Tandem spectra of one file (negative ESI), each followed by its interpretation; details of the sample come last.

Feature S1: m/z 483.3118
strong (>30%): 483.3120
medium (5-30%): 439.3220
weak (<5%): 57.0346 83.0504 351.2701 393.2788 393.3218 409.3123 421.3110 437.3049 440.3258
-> Ion formula C30H43O5-; adduct and structure open. Collision energy 27.5.
Peak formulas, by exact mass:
57.0346 = C3H5O-
83.0504 = C5H7O-
351.2701 = C25H35O- loss of C5H8O4
409.3123 = C28H41O2- loss of C2H2O3
421.3110 = C29H41O2- loss of CH2O3
439.3220 = C29H43O3- loss of CO2
483.3120 = precursor

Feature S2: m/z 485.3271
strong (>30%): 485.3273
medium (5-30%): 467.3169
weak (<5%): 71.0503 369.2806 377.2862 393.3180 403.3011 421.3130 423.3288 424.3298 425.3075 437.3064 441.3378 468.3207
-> Ion formula C30H45O5-; adduct and structure open. Collision energy 27.5.
Peak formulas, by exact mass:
71.0503 = C4H7O-
377.2862 = C27H37O- loss of C3H8O4
393.3180 = C28H41O- loss of C2H4O4
403.3011 = C29H39O- loss of CH6O4
425.3075 = C28H41O3- loss of C2H4O2
437.3064 = C29H41O3- loss of CH4O2
441.3378 = C29H45O3- loss of CO2
467.3169 = C30H43O4- loss of H2O
485.3273 = precursor

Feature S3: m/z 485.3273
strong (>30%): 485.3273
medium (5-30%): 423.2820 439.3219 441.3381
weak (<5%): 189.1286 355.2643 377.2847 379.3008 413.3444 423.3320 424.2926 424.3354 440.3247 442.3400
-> Ion formula C30H45O5-; adduct and structure open. Collision energy 27.5.
Peak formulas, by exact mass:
377.2847 = C27H37O- loss of C3H8O4
439.3219 = C29H43O3- loss of CH2O2
441.3381 = C29H45O3- loss of CO2
485.3273 = precursor

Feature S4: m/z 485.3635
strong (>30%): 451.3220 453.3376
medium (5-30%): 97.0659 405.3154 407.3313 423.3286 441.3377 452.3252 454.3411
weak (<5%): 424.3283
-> C31H49O4-; most likely C31H50O4 as [M-H]-. No structure assigned. Likely class: Prenol lipids. Collision energy 27.5.
Peak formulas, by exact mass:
97.0659 = C6H9O-
407.3313 = C29H43O- loss of C2H6O3
423.3286 = C29H43O2- loss of C2H6O2
441.3377 = C29H45O3- loss of C2H4O
451.3220 = C30H43O3- loss of CH6O
453.3376 = C30H45O3- loss of CH4O

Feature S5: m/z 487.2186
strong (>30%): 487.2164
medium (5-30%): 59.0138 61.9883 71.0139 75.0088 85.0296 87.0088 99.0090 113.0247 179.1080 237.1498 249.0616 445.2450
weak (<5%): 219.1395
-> Ion formula C23H35O11-; adduct and structure open. Collision energy 27.5.
Peak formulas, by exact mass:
59.0138 = C2H3O2-
71.0139 = C3H3O2-
75.0088 = C2H3O3-
85.0296 = C4H5O2-
87.0088 = C3H3O3-
99.0090 = C4H3O3-
113.0247 = C5H5O3-
179.1080 = C11H15O2-
219.1395 = C14H19O2-
237.1498 = C14H21O3-
249.0616 = C9H13O8-
487.2164 = precursor

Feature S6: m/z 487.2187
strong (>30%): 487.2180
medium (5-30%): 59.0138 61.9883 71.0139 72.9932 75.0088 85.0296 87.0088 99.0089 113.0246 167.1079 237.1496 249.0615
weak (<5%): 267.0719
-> Ion formula C23H35O11-; adduct and structure open. Collision energy 27.5.
Peak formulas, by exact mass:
59.0138 = C2H3O2-
71.0139 = C3H3O2-
72.9932 = C2HO3-
75.0088 = C2H3O3-
85.0296 = C4H5O2-
87.0088 = C3H3O3-
99.0089 = C4H3O3-
113.0246 = C5H5O3-
167.1079 = C10H15O2-
237.1496 = C14H21O3-
249.0615 = C9H13O8-
267.0719 = C9H15O9-
487.2180 = precursor

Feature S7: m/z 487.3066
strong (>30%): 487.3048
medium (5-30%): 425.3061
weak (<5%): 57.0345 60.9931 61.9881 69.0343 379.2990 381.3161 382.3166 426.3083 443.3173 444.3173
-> Ion formula C29H43O6-; adduct and structure open. Collision energy 27.5.
Peak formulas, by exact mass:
57.0345 = C3H5O-
60.9931 = CHO3-
69.0343 = C4H5O-
381.3161 = C27H41O- loss of C2H2O5
425.3061 = C28H41O3- loss of CH2O3
443.3173 = C28H43O4- loss of CO2
487.3048 = precursor

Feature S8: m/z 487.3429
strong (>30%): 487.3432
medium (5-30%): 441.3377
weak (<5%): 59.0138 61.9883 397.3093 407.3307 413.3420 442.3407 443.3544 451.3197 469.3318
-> Ion formula C30H47O5-; adduct and structure open. Collision energy 27.5.
Peak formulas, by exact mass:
59.0138 = C2H3O2-
441.3377 = C29H45O3- loss of CH2O2
469.3318 = C30H45O4- loss of H2O
487.3432 = precursor

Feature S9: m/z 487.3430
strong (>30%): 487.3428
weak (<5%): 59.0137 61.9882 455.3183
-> Ion formula C30H47O5-; adduct and structure open. Collision energy 27.5.
Peak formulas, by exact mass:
59.0137 = C2H3O2-
455.3183 = C29H43O4- loss of CH4O
487.3428 = precursor

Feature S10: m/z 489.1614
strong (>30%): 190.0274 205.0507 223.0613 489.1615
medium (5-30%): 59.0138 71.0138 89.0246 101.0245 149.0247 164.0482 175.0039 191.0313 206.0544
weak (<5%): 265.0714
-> C21H29O13-; most likely C21H30O13 as [M-H]-. No structure assigned. Collision energy 27.5.
Peak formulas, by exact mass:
59.0138 = C2H3O2-
71.0138 = C3H3O2-
89.0246 = C3H5O3-
101.0245 = C4H5O3-
149.0247 = C8H5O3-
164.0482 = C9H8O3-•
190.0274 = C10H6O4-•
205.0507 = C11H9O4-
223.0613 = C11H11O5-
265.0714 = C13H13O6-
489.1615 = precursor
Candidates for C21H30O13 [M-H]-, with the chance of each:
COc1cc(C=CC(=O)OCC2OC(OCC(O)C(O)CO)C(O)C(O)C2O)cc(OC)c1O (in silico) 0.21
something else 0.79

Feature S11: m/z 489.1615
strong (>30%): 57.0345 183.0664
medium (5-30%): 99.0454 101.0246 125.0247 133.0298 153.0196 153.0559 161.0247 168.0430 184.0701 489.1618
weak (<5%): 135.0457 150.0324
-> C21H29O13-; most likely C21H30O13 as [M-H]-. No structure assigned. Likely class: Saccharolipids. Collision energy 27.5.
Peak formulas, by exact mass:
57.0345 = C3H5O-
99.0454 = C5H7O2-
101.0246 = C4H5O3-
125.0247 = C6H5O3-
133.0298 = C8H5O2-
153.0196 = C7H5O4-
153.0559 = C8H9O3-
161.0247 = C9H5O3-
168.0430 = C8H8O4-•
183.0664 = C9H11O4-
489.1618 = precursor
Candidates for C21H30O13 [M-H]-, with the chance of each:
COc1cc(CO)cc(OC)c1OC1OC(COC(=O)CC(C)(O)CC(=O)O)C(O)C(O)C1O (in silico) 0.13
something else 0.87

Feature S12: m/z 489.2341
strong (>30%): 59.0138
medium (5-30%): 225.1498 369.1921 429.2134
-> Ion formula C23H37O11-; adduct and structure open. Collision energy 27.5.
Peak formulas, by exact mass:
59.0138 = C2H3O2-
225.1498 = C13H21O3-
369.1921 = C19H29O7- loss of C4H8O4
429.2134 = C21H33O9- loss of C2H4O2

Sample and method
Organism listed for the study: Ziziphus jujuba
Instrument: Q Exactive
Dataset: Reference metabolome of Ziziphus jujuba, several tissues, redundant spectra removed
